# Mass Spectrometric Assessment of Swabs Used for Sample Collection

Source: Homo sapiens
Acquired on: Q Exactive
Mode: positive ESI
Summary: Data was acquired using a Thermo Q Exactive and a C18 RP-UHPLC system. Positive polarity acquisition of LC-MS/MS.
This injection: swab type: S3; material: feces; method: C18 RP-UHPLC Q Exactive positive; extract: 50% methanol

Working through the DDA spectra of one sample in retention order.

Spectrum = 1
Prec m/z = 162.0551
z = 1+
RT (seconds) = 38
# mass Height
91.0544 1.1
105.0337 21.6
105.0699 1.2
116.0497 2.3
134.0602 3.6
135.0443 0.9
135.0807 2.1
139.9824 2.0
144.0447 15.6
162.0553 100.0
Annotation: Ion formula C9H8NO2+; adduct and structure open.
Peaks:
m/z 162.0553 C9H8NO2+ precursor
m/z 144.0447 C9H6NO+ (loss of H2O)
m/z 135.0443 C8H7O2+ (loss of HCN)
m/z 134.0602 C8H8NO+ (loss of CO)
m/z 116.0497 C8H6N+ (loss of CH2O2)
m/z 105.0337 C7H5O+ (loss of C2H3NO)
m/z 91.0544 C7H7+ (loss of C2HNO2)

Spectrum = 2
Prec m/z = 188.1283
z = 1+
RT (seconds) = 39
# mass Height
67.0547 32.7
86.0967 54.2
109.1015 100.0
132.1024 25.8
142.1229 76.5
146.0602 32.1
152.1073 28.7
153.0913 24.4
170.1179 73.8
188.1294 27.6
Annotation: C9H18NO3+; most likely C9H17NO3 as [M+H]+. No structure assigned.
Peaks:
m/z 188.1294 C9H18NO3+ precursor
m/z 170.1179 C9H16NO2+ (loss of H2O)
m/z 153.0913 C9H13O2+ (loss of H2O + NH3)
m/z 152.1073 C9H14NO+ (loss of 2 H2O)
m/z 142.1229 C8H16NO+ (loss of CH2O2)
m/z 132.1024 C6H14NO2+ (loss of C3H4O)
m/z 109.1015 C8H13+ (loss of CH5NO3)
m/z 86.0967 C5H12N+
m/z 67.0547 C5H7+

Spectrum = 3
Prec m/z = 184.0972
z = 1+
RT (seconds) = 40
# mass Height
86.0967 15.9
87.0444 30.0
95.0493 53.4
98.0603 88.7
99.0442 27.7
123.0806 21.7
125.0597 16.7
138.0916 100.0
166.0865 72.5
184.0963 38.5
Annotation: Ion formula C9H14NO3+; adduct and structure open.
Peaks:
m/z 184.0963 C9H14NO3+ precursor
m/z 166.0865 C9H12NO2+ (loss of H2O)
m/z 138.0916 C8H12NO+ (loss of CH2O2)
m/z 125.0597 C7H9O2+ (loss of C2H5NO)
m/z 123.0806 C8H11O+ (loss of CH3NO2)
m/z 99.0442 C5H7O2+ (loss of C4H7NO)
m/z 98.0603 C5H8NO+ (loss of C4H6O2)
m/z 95.0493 C6H7O+ (loss of C3H7NO2)
m/z 87.0444 C4H7O2+ (loss of C5H7NO)
m/z 86.0967 C5H12N+ (loss of C4H2O3)
